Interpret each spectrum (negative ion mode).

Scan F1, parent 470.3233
    58.029 | 320 "C2H4NO-"
    130.087 | 2461 "C6H12NO2-"
    138.056 | 182 "C7H8NO2-"
    185.166 | 348 "C10H21N2O-"
    229.156 | 393 "C11H21N2O3-"
    242.188 | 1236 "C12H24N3O2-"
    328.188 | 1008 "C15H26N3O5-"
    342.203 | 263 "C16H28N3O5-"
    452.314 | 328 "C24H42N3O5- (H2O lost)"
    470.324 | 9999 "precursor"
What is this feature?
Ion formula C24H44N3O6-; adduct and structure open. Confidence 0.99.

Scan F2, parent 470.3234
    72.045 | 410 "C3H6NO-"
    130.087 | 2029 "C6H12NO2-"
    138.056 | 173 "C7H8NO2-"
    185.166 | 283 "C10H21N2O-"
    229.156 | 343 "C11H21N2O3-"
    242.188 | 991 "C12H24N3O2-"
    328.187 | 298 "C15H26N3O5-"
    342.203 | 866 "C16H28N3O5-"
    452.312 | 143 "C24H42N3O5- (H2O lost)"
    470.324 | 9999 "precursor"
Identity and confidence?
Ion formula C24H44N3O6-; adduct and structure open. Confidence 0.99.

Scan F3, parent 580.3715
    73.041 | 737 "C2H5N2O-"
    88.040 | 3159 "C3H6NO2-"
    115.088 | 1522 "C5H11N2O-"
    154.099 | 1055 "C7H12N3O-"
    196.146 | 614 "C10H18N3O-"
    210.161 | 1043 "C11H20N3O-"
    228.172 | 1028 "C11H22N3O2-"
    313.188 | 1465 "C14H25N4O4-"
    327.204 | 2622 "C15H27N4O4-"
    580.372 | 9999 "precursor"
Which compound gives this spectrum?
Ion C29H50N5O7-, likely [M-H]- of C29H51N5O7; structure open. Confidence 0.95.

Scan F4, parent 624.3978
    210.161 | 2451 "C11H20N3O-"
    228.172 | 2715 "C11H22N3O2-"
    341.220 | 2409 "C16H29N4O4-"
    396.226 | 3681 "C18H30N5O5-"
    594.388 | 9999 "C30H52N5O7- (CH2O lost)"
Best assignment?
Ion formula C31H54N5O8-; adduct and structure open. Confidence 0.91.

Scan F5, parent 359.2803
    297.243 | 316 "C18H33O3- (C2H6O2 lost)"
    311.259 | 181 "C19H35O3- (CH4O2 lost)"
    313.239 | 310 "C18H33O4- (C2H6O lost)"
    341.270 | 404 "C20H37O4- (H2O lost)"
    359.281 | 9999 "precursor"
Annotation?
Ion C20H39O5-, likely [M-H]- of C20H40O5; structure open. Confidence 0.99.
Structure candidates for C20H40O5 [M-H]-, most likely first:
  18,19,20-trihydroxyicosanoic acid, O=C(O)CCCCCCCCCCCCCCCCC(O)C(O)CO, p=0.20
  O=C(O)CCCCCCCCCCCCCCCC(O)C(O)CCO (in silico), p=0.04
  CC(CCCC(C)CCCC(C)(O)C(O)CO)CCCC(C)C(=O)O (in silico), p=0.04
  other, p=0.72

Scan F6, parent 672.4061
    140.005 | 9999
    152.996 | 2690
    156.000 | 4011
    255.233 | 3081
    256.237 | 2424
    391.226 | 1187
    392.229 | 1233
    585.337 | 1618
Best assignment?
Unknown.

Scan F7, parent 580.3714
    129.067 | 553 "C5H9N2O2-"
    193.134 | 461 "C11H17N2O-"
    228.171 | 490 "C11H22N3O2-"
    267.146 | 464
    285.157 | 2085 "C12H21N4O4-"
    323.209 | 467 "C16H27N4O3-"
    341.219 | 2435 "C16H29N4O4-"
    396.225 | 1969 "C18H30N5O5-"
    452.251 | 399 "C21H34N5O6-"
    580.372 | 9999 "precursor"
Annotation?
Ion C29H50N5O7-, likely [M-H]- of C29H51N5O7; structure open. Confidence 0.96.

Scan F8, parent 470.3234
    58.030 | 854 "C2H4NO-"
    73.041 | 615 "C2H5N2O-"
    130.087 | 5278 "C6H12NO2-"
    185.166 | 3598 "C10H21N2O-"
    229.156 | 511 "C11H21N2O3-"
    242.188 | 1963 "C12H24N3O2-"
    328.188 | 1627 "C15H26N3O5-"
    342.204 | 447 "C16H28N3O5-"
    452.314 | 502 "C24H42N3O5- (H2O lost)"
    470.324 | 9999 "precursor"
What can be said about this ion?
Ion formula C24H44N3O6-; adduct and structure open. Confidence 0.99.

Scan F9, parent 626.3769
    88.040 | 729 "C3H6NO2-"
    154.099 | 224
    172.110 | 328
    228.172 | 295
    306.219 | 228
    313.187 | 504
    327.203 | 782
    396.225 | 214
    455.325 | 457
    580.372 | 9999 "C29H50N5O7- (CH2O2 lost)"
Annotation?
Ion formula C30H52N5O9-; adduct and structure open. Confidence 0.99.

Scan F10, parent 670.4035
    341.220 | 2126 "C16H29N4O4-"
    580.372 | 2215 "C29H50N5O7- (C3H6O3 lost)"
    594.388 | 6508 "C30H52N5O7- (C2H4O3 lost)"
    606.388 | 1601 "C31H52N5O7- (CH2O2 + H2O lost)"
    624.398 | 9999 "C31H54N5O8- (CH2O2 lost)"
Which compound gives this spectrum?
Ion formula C32H56N5O10-; adduct and structure open. Confidence 1.00.

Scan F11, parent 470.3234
    58.030 | 311 "C2H4NO-"
    130.088 | 2325 "C6H12NO2-"
    138.056 | 183 "C7H8NO2-"
    185.166 | 311 "C10H21N2O-"
    229.156 | 340 "C11H21N2O3-"
    242.188 | 1195 "C12H24N3O2-"
    328.188 | 1005 "C15H26N3O5-"
    342.203 | 275 "C16H28N3O5-"
    452.313 | 269 "C24H42N3O5- (H2O lost)"
    470.324 | 9999 "precursor"
Which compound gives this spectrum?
Ion formula C24H44N3O6-; adduct and structure open. Confidence 0.99.

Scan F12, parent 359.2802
    297.243 | 350 "C18H33O3- (C2H6O2 lost)"
    311.259 | 203 "C19H35O3- (CH4O2 lost)"
    313.239 | 283 "C18H33O4- (C2H6O lost)"
    341.270 | 435 "C20H37O4- (H2O lost)"
    359.281 | 9999 "precursor"
Best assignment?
Ion C20H39O5-, likely [M-H]- of C20H40O5; structure open. Confidence 0.99.
Structure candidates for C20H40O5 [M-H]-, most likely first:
  18,19,20-trihydroxyicosanoic acid, O=C(O)CCCCCCCCCCCCCCCCC(O)C(O)CO, p=0.20
  O=C(O)CCCCCCCCCCCCCCCC(O)C(O)CCO (in silico), p=0.04
  CC(CCCC(C)CCCC(C)(O)C(O)CO)CCCC(C)C(=O)O (in silico), p=0.04
  other, p=0.72

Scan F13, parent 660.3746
    139.052 | 926 "C6H7N2O2-"
    285.157 | 984 "C12H21N4O4-"
    323.209 | 826 "C16H27N4O3-"
    341.219 | 2193 "C16H29N4O4-"
    396.225 | 1982 "C18H30N5O5-"
    580.373 | 843
    594.387 | 6132 "C30H52N5O7- (CH3ClO lost)"
    606.388 | 1202 "C31H52N5O7- (H3ClO lost)"
    624.398 | 1949 "C31H54N5O8- (HCl lost)"
    660.376 | 9999 "precursor"
Annotation?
Ion C31H55ClN5O8-, likely [M+Cl]- of C31H55N5O8; structure open. Confidence 0.92.
Structure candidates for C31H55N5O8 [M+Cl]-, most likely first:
  CCCCCCC1OC(=O)NCC(=O)C(C(C)C)NC(=O)C(CO)NC(=O)C(C(C)C)NC(=O)C(C(C)C)N(C)C(=O)C1C, p=0.05
  CCCCCCCCCC(=O)NC1C(=O)NC(CO)C(=O)NC(C)C(=O)NC(C(C)C)C(=O)NC(C(C)CC)C(=O)OC1C (in silico), p=0.05
  other, p=0.90

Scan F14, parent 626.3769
    285.157 | 926 "C12H21N4O4-"
    341.219 | 1117
    396.225 | 1039
    580.372 | 9999 "C29H50N5O7- (CH2O2 lost)"
What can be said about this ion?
Ion formula C30H52N5O9-; adduct and structure open. Likely class: Peptidomimetics. Confidence 0.96.

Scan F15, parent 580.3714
    88.040 | 854 "C3H6NO2-"
    154.099 | 225 "C7H12N3O-"
    172.109 | 266 "C7H14N3O2-"
    228.172 | 319 "C11H22N3O2-"
    306.218 | 286 "C17H28N3O2-"
    313.188 | 713 "C14H25N4O4-"
    324.229 | 233 "C17H30N3O3-"
    327.203 | 1225 "C15H27N4O4-"
    455.324 | 474 "C23H43N4O5-"
    580.372 | 9999 "precursor"
Which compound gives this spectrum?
Ion C29H50N5O7-, likely [M-H]- of C29H51N5O7; structure open. Likely class: Peptidomimetics. Confidence 0.96.

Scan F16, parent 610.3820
    427.220 | 1931 "C19H31N4O7-"
    566.356 | 832 "C28H48N5O7- (C2H4O lost)"
    580.372 | 1086 "C29H50N5O7- (CH2O lost)"
    610.383 | 9999 "precursor"
Identity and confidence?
Ion C30H52N5O8-, likely [M-H]- of C30H53N5O8; structure open. Confidence 0.97.

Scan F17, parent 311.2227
    59.014 | 971 "C2H3O2-"
    181.123 | 531 "C11H17O2-"
    293.212 | 1011 "C18H29O3- (H2O lost)"
    311.223 | 9999 "precursor"
Annotation?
Ion C18H31O4-, likely [M-H]- of C18H32O4; structure open. Confidence 0.96.

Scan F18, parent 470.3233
    72.045 | 386 "C3H6NO-"
    130.087 | 2165 "C6H12NO2-"
    138.056 | 205 "C7H8NO2-"
    185.166 | 310 "C10H21N2O-"
    229.156 | 347 "C11H21N2O3-"
    242.188 | 991 "C12H24N3O2-"
    328.187 | 393 "C15H26N3O5-"
    342.203 | 982 "C16H28N3O5-"
    452.313 | 176 "C24H42N3O5- (H2O lost)"
    470.324 | 9999 "precursor"
Identity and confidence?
Ion formula C24H44N3O6-; adduct and structure open. Confidence 0.99.

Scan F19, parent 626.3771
    73.041 | 628 "C2H5N2O-"
    88.040 | 2261 "C3H6NO2-"
    115.088 | 890 "C5H11N2O-"
    154.099 | 980 "C7H12N3O-"
    210.162 | 682 "C11H20N3O-"
    228.172 | 1129 "C11H22N3O2-"
    313.187 | 679
    327.203 | 1010
    455.324 | 734
    580.372 | 9999 "C29H50N5O7- (CH2O2 lost)"
What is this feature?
Ion formula C30H52N5O9-; adduct and structure open. Likely class: Peptidomimetics. Confidence 0.99.

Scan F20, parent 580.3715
    88.040 | 750 "C3H6NO2-"
    172.109 | 307 "C7H14N3O2-"
    228.172 | 295 "C11H22N3O2-"
    306.219 | 288 "C17H28N3O2-"
    313.188 | 655 "C14H25N4O4-"
    324.229 | 228 "C17H30N3O3-"
    327.204 | 1067 "C15H27N4O4-"
    396.225 | 232 "C18H30N5O5-"
    455.325 | 448 "C23H43N4O5-"
    580.372 | 9999 "precursor"
What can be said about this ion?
Ion C29H50N5O7-, likely [M-H]- of C29H51N5O7; structure open. Likely class: Peptidomimetics. Confidence 0.97.

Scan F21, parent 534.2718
    115.088 | 408 "C5H11N2O-"
    172.040 | 663 "C10H6NO2-"
    179.119 | 625 "C10H15N2O-"
    189.067 | 431 "C10H9N2O2-"
    326.188 | 612 "C19H24N3O2-"
    343.214 | 923 "C19H27N4O2-"
    344.198 | 820 "C19H26N3O3-"
    361.225 | 1094 "C19H29N4O3-"
    403.235 | 411 "C21H31N4O4-"
    534.272 | 9999 "precursor"
Which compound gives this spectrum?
Ion C29H36N5O5-, likely [M-H]- of C29H37N5O5; structure open. Confidence 0.97.

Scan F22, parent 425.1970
    195.066 | 602 "C10H11O4-"
    259.134 | 381 "C16H19O3-"
    363.197 | 441 "C24H27O3- (CH2O3 lost)"
    381.207 | 519 "C24H29O4- (CO2 lost)"
    397.202 | 1128 "C24H29O5- (CO lost)"
    407.187 | 521 "C25H27O5- (H2O lost)"
    425.198 | 9999 "precursor"
What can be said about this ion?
Ion C25H29O6-, likely [M-H]- of C25H30O6; structure open. Confidence 0.99.
Structure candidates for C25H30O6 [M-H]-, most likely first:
  andilesin D, CC12CC34CCC5C(C)(C)OC(=O)C=CC5(C)C3CC(C)(C1=O)C41COC(=O)C1C2=O, p=0.07
  Emeridone D, CC12C=C3C(=O)OCC34C(C)(C1=O)C1OC3CC(=O)C(C)(C)C5CCC4(C2)C1(O)C35C, p=0.04
  chrodrimanin T, CC1OC(=O)c2c(O)cc3c(c2C1O)CC1C(C)(CCC2C(C)(C)C(=O)C=CC12C)O3, p=0.03
  other, p=0.86

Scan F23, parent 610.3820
    129.067 | 977 "C5H9N2O2-"
    151.088 | 925 "C8H11N2O-"
    281.162 | 1969 "C13H21N4O3-"
    299.173 | 5844 "C13H23N4O4-"
    341.219 | 3474 "C16H29N4O4-"
    368.194 | 1346 "C16H26N5O5-"
    469.340 | 1271 "C24H45N4O5-"
    566.356 | 5659 "C28H48N5O7- (C2H4O lost)"
    580.372 | 1443 "C29H50N5O7- (CH2O lost)"
    610.383 | 9999 "precursor"
What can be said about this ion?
Ion C30H52N5O8-, likely [M-H]- of C30H53N5O8; structure open. Confidence 0.98.

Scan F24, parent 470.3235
    72.045 | 396 "C3H6NO-"
    130.087 | 2136 "C6H12NO2-"
    138.056 | 186 "C7H8NO2-"
    185.166 | 277 "C10H21N2O-"
    229.156 | 322 "C11H21N2O3-"
    242.188 | 995 "C12H24N3O2-"
    328.187 | 353 "C15H26N3O5-"
    342.203 | 945 "C16H28N3O5-"
    452.313 | 162 "C24H42N3O5- (H2O lost)"
    470.324 | 9999 "precursor"
What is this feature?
Ion formula C24H44N3O6-; adduct and structure open. Confidence 0.99.

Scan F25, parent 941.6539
    130.087 | 1661 "C6H12NO2-"
    229.156 | 272
    242.187 | 762 "C12H24N3O2-"
    328.188 | 377
    470.324 | 9999 "C24H44N3O6-"
Best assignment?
Ion formula C48H89N6O12-; adduct and structure open. This ion alone may not settle the call. Confidence 0.93.

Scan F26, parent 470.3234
    72.045 | 1201 "C3H6NO-"
    73.041 | 452 "C2H5N2O-"
    130.087 | 5507 "C6H12NO2-"
    185.166 | 3415 "C10H21N2O-"
    229.155 | 504 "C11H21N2O3-"
    242.187 | 1620 "C12H24N3O2-"
    328.187 | 772 "C15H26N3O5-"
    342.203 | 2174 "C16H28N3O5-"
    452.314 | 398 "C24H42N3O5- (H2O lost)"
    470.324 | 9999 "precursor"
Identity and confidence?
Ion formula C24H44N3O6-; adduct and structure open. Confidence 0.99.

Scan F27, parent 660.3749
    139.051 | 879 "C6H7N2O2-"
    285.156 | 915
    341.220 | 2014 "C16H29N4O4-"
    396.225 | 1858 "C18H30N5O5-"
    594.388 | 5781 "C30H52N5O7- (CH3ClO lost)"
    606.388 | 1263 "C31H52N5O7- (H3ClO lost)"
    624.399 | 1881 "C31H54N5O8- (HCl lost)"
    660.376 | 9999 "precursor"
Identity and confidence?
Ion C31H55ClN5O8-, likely [M+Cl]- of C31H55N5O8; structure open. Confidence 0.92.
Structure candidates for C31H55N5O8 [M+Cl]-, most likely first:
  CCCCCCC1OC(=O)NCC(=O)C(C(C)C)NC(=O)C(CO)NC(=O)C(C(C)C)NC(=O)C(C(C)C)N(C)C(=O)C1C, p=0.05
  CCCCCCCCCC(=O)NC1C(=O)NC(CO)C(=O)NC(C)C(=O)NC(C(C)C)C(=O)NC(C(C)CC)C(=O)OC1C (in silico), p=0.05
  other, p=0.90

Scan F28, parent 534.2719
    172.041 | 619 "C10H6NO2-"
    179.119 | 654 "C10H15N2O-"
    189.067 | 443 "C10H9N2O2-"
    214.156 | 394 "C10H20N3O2-"
    326.187 | 626 "C19H24N3O2-"
    343.214 | 936 "C19H27N4O2-"
    344.198 | 900 "C19H26N3O3-"
    361.225 | 987 "C19H29N4O3-"
    403.236 | 433 "C21H31N4O4-"
    534.273 | 9999 "precursor"
Annotation?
Ion C29H36N5O5-, likely [M-H]- of C29H37N5O5; structure open. Confidence 0.97.

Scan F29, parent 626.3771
    193.135 | 1440 "C11H17N2O-"
    196.145 | 1494 "C10H18N3O-"
    210.161 | 1886 "C11H20N3O-"
    228.172 | 1489 "C11H22N3O2-"
    285.158 | 2479 "C12H21N4O4-"
    327.204 | 2641 "C15H27N4O4-"
    341.220 | 1838 "C16H29N4O4-"
    396.225 | 2256
    580.372 | 9999 "C29H50N5O7- (CH2O2 lost)"
Which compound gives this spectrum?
Ion formula C30H52N5O9-; adduct and structure open. Confidence 0.96.

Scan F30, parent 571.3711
    88.040 | 1182 "C3H6NO2-"
    115.051 | 1260 "C4H7N2O2-"
    527.345 | 3547 "C26H47N4O7- (C2H4O lost)"
    571.371 | 9999 "precursor"
What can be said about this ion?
Ion C28H51N4O8-, likely [M-H]- of C28H52N4O8; structure open. Confidence 0.93.

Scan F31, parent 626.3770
    285.157 | 1114 "C12H21N4O4-"
    341.219 | 1383
    396.225 | 1247
    580.372 | 9999 "C29H50N5O7- (CH2O2 lost)"
Which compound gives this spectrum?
Ion formula C30H52N5O9-; adduct and structure open. Confidence 0.96.

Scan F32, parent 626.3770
    88.040 | 809 "C3H6NO2-"
    115.051 | 258
    159.078 | 291
    172.109 | 318
    306.220 | 290
    309.192 | 320
    313.188 | 578
    327.204 | 791 "C15H27N4O4-"
    455.324 | 476
    580.372 | 9999 "C29H50N5O7- (CH2O2 lost)"
Annotation?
Ion formula C30H52N5O9-; adduct and structure open. Confidence 0.99.

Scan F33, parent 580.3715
    129.067 | 643 "C5H9N2O2-"
    193.135 | 502 "C11H17N2O-"
    228.172 | 529 "C11H22N3O2-"
    267.146 | 480
    285.158 | 2040 "C12H21N4O4-"
    323.209 | 520 "C16H27N4O3-"
    341.219 | 2413 "C16H29N4O4-"
    396.225 | 1938 "C18H30N5O5-"
    413.277 | 413 "C20H37N4O5-"
    580.373 | 9999 "precursor"
Identity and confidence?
Ion C29H50N5O7-, likely [M-H]- of C29H51N5O7; structure open. Likely class: Peptidomimetics. Confidence 0.96.

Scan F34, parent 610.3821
    88.040 | 1566 "C3H6NO2-"
    129.067 | 1662 "C5H9N2O2-"
    151.088 | 2468 "C8H11N2O-"
    168.114 | 6259 "C8H14N3O-"
    225.136 | 1849 "C10H17N4O2-"
    281.162 | 1248
    299.172 | 9999 "C13H23N4O4-"
    341.219 | 1691 "C16H29N4O4-"
    368.194 | 2190 "C16H26N5O5-"
    566.356 | 3750 "C28H48N5O7- (C2H4O lost)"
Identity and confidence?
Ion C30H52N5O8-, likely [M-H]- of C30H53N5O8; structure open. Confidence 0.97.

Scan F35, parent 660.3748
    210.161 | 2026 "C11H20N3O-"
    228.172 | 2071 "C11H22N3O2-"
    396.225 | 2137 "C18H30N5O5-"
    594.388 | 9999 "C30H52N5O7- (CH3ClO lost)"
What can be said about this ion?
Ion C31H55ClN5O8-, likely [M+Cl]- of C31H55N5O8; structure open. This ion alone may not settle the call. Confidence 0.92.

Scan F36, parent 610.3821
    129.067 | 1341 "C5H9N2O2-"
    151.088 | 1802 "C8H11N2O-"
    168.114 | 1212 "C8H14N3O-"
    281.162 | 3586 "C13H21N4O3-"
    299.173 | 9999 "C13H23N4O4-"
    341.219 | 1861 "C16H29N4O4-"
    368.194 | 2370 "C16H26N5O5-"
    441.308 | 957 "C22H41N4O5-"
    566.356 | 8363 "C28H48N5O7- (C2H4O lost)"
    610.383 | 9262 "precursor"
What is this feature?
Ion C30H52N5O8-, likely [M-H]- of C30H53N5O8; structure open. Confidence 0.98.

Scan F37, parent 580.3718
    73.041 | 607 "C2H5N2O-"
    88.040 | 2929 "C3H6NO2-"
    115.088 | 1288 "C5H11N2O-"
    154.099 | 815 "C7H12N3O-"
    196.146 | 714 "C10H18N3O-"
    210.161 | 740 "C11H20N3O-"
    228.172 | 908 "C11H22N3O2-"
    313.189 | 1643 "C14H25N4O4-"
    327.204 | 2134 "C15H27N4O4-"
    580.373 | 9999 "precursor"
What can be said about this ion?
Ion C29H50N5O7-, likely [M-H]- of C29H51N5O7; structure open. Confidence 0.95.

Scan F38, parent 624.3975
    139.051 | 1006 "C6H7N2O2-"
    285.156 | 1372
    341.219 | 3017 "C16H29N4O4-"
    396.225 | 2470 "C18H30N5O5-"
    594.388 | 9999 "C30H52N5O7- (CH2O lost)"
    606.388 | 2357 "C31H52N5O7- (H2O lost)"
    624.400 | 9013 "precursor"
Best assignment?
Ion formula C31H54N5O8-; adduct and structure open. Confidence 1.00.
